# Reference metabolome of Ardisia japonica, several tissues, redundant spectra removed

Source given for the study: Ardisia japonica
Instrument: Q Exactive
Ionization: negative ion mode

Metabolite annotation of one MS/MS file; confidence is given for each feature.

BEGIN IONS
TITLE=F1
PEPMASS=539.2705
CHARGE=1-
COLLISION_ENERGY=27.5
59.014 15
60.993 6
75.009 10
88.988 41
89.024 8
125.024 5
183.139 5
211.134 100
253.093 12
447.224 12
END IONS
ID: Ion formula C24H43O13-; adduct and structure open.
Fragment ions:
- m/z 447.224 C21H35O10- loss of C3H8O3
- m/z 253.093 C9H17O8-
- m/z 211.134 C12H19O3-
- m/z 183.139 C11H19O2-
- m/z 125.024 C6H5O3-
- m/z 89.024 C3H5O3-
- m/z 88.988 C2HO4-
- m/z 75.009 C2H3O3-
- m/z 60.993 CHO3-
- m/z 59.014 C2H3O2-

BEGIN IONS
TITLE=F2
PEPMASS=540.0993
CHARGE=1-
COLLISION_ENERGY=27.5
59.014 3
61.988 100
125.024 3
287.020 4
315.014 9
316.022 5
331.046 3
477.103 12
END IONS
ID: Precursor ion composition C22H22NO15-; no structure assigned.

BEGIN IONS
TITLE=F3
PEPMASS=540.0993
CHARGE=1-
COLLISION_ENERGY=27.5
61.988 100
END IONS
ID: Precursor ion composition C22H22NO15-; no structure assigned.

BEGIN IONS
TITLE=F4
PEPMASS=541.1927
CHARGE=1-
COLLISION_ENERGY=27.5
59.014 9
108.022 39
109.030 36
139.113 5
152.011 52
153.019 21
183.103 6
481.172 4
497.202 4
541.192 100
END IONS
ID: Ion formula C25H33O13-; adduct and structure open.
Fragment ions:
- m/z 541.192 precursor
- m/z 497.202 C24H33O11- loss of CO2
- m/z 481.172 C23H29O11- loss of C2H4O2
- m/z 183.103 C10H15O3-
- m/z 153.019 C7H5O4-
- m/z 152.011 C7H4O4-•
- m/z 139.113 C9H15O-
- m/z 109.030 C6H5O2-
- m/z 108.022 C6H4O2-•
- m/z 59.014 C2H3O2-

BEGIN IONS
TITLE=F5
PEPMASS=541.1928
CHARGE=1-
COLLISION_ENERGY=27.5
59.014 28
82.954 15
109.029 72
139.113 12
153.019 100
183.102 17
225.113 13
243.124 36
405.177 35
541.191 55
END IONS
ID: Ion formula C25H33O13-; adduct and structure open.
Fragment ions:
- m/z 541.191 precursor
- m/z 405.177 C18H29O10-
- m/z 243.124 C12H19O5-
- m/z 225.113 C12H17O4-
- m/z 183.102 C10H15O3-
- m/z 153.019 C7H5O4-
- m/z 139.113 C9H15O-
- m/z 109.029 C6H5O2-
- m/z 59.014 C2H3O2-

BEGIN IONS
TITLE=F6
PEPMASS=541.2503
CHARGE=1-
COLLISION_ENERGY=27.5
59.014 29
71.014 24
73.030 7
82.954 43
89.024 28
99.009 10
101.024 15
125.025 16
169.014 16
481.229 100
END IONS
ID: C23H41O14-; most likely C21H38O12 as [M+CH3COO]-. No structure assigned.
Fragment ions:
- m/z 481.229 C21H37O12- loss of C2H4O2
- m/z 169.014 C7H5O5-
- m/z 125.025 C6H5O3-
- m/z 101.024 C4H5O3-
- m/z 99.009 C4H3O3-
- m/z 89.024 C3H5O3-
- m/z 73.030 C3H5O2-
- m/z 71.014 C3H3O2-
- m/z 59.014 C2H3O2-

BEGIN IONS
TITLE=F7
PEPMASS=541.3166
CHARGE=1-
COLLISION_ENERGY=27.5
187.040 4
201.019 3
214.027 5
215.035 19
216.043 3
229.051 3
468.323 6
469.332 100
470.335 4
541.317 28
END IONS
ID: C32H45O7-; most likely C32H46O7 as [M-H]-. No structure assigned.
Ranked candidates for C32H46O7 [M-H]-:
- CC1(C(=O)O)CCC2(C)CCC3(C)C(=CC(=O)C4C5(C)CCC(OC(=O)C(=O)O)C(C)(C)C5CCC43C)C2C1, p=0.14
- other, p=0.86
Fragment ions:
- m/z 541.317 precursor
- m/z 469.332 C30H45O4- loss of C2O3
- m/z 215.035 C12H7O4-
- m/z 187.040 C11H7O3-

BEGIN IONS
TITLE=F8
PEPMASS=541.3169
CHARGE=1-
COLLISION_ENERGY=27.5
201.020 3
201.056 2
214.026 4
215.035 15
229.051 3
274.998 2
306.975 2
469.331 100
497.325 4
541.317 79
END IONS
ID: C32H45O7-; most likely C32H46O7 as [M-H]-. No structure assigned.
Ranked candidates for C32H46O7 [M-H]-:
- CC1(C(=O)O)CCC2(C)CCC3(C)C(=CC(=O)C4C5(C)CCC(OC(=O)C(=O)O)C(C)(C)C5CCC43C)C2C1, p=0.14
- other, p=0.86
Fragment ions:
- m/z 541.317 precursor
- m/z 469.331 C30H45O4- loss of C2O3
- m/z 215.035 C12H7O4-

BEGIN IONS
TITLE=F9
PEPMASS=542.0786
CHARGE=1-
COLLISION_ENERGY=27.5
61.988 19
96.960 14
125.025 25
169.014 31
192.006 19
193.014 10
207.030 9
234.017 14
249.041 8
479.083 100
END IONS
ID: Level 4: C21H20NO16-.
Fragment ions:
- m/z 249.041 C12H9O6-
- m/z 234.017 C11H6O6-•
- m/z 207.030 C10H7O5-
- m/z 193.014 C9H5O5-
- m/z 169.014 C7H5O5-
- m/z 125.025 C6H5O3-

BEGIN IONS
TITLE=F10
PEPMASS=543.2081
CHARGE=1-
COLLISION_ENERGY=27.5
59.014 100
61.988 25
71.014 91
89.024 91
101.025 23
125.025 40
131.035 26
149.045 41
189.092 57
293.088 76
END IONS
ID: Ion formula C25H35O13-; adduct and structure open.
Fragment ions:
- m/z 293.088 C11H17O9-
- m/z 189.092 C12H13O2-
- m/z 149.045 C5H9O5-
- m/z 131.035 C5H7O4-
- m/z 125.025 C6H5O3-
- m/z 101.025 C4H5O3-
- m/z 89.024 C3H5O3-
- m/z 71.014 C3H3O2-
- m/z 59.014 C2H3O2-

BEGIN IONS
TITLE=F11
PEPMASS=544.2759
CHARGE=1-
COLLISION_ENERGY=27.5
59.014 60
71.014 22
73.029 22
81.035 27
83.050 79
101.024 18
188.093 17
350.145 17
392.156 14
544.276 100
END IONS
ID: Ion formula C26H42NO11-; adduct and structure open.
Fragment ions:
- m/z 544.276 precursor
- m/z 392.156 C16H26NO10-
- m/z 350.145 C14H24NO9-
- m/z 188.093 C8H14NO4-
- m/z 101.024 C4H5O3-
- m/z 83.050 C5H7O-
- m/z 81.035 C5H5O-
- m/z 73.029 C3H5O2-
- m/z 71.014 C3H3O2-
- m/z 59.014 C2H3O2-

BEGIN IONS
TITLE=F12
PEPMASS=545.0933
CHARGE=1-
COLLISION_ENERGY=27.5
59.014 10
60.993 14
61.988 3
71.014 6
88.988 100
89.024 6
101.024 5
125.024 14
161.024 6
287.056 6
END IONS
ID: C25H21O14- fits the precursor and fragments; [M-H]- of C25H22O14. Structure not assigned.
Fragment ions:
- m/z 287.056 C15H11O6-
- m/z 161.024 C9H5O3-
- m/z 125.024 C6H5O3-
- m/z 101.024 C4H5O3-
- m/z 89.024 C3H5O3-
- m/z 88.988 C2HO4-
- m/z 71.014 C3H3O2-
- m/z 60.993 CHO3-
- m/z 59.014 C2H3O2-
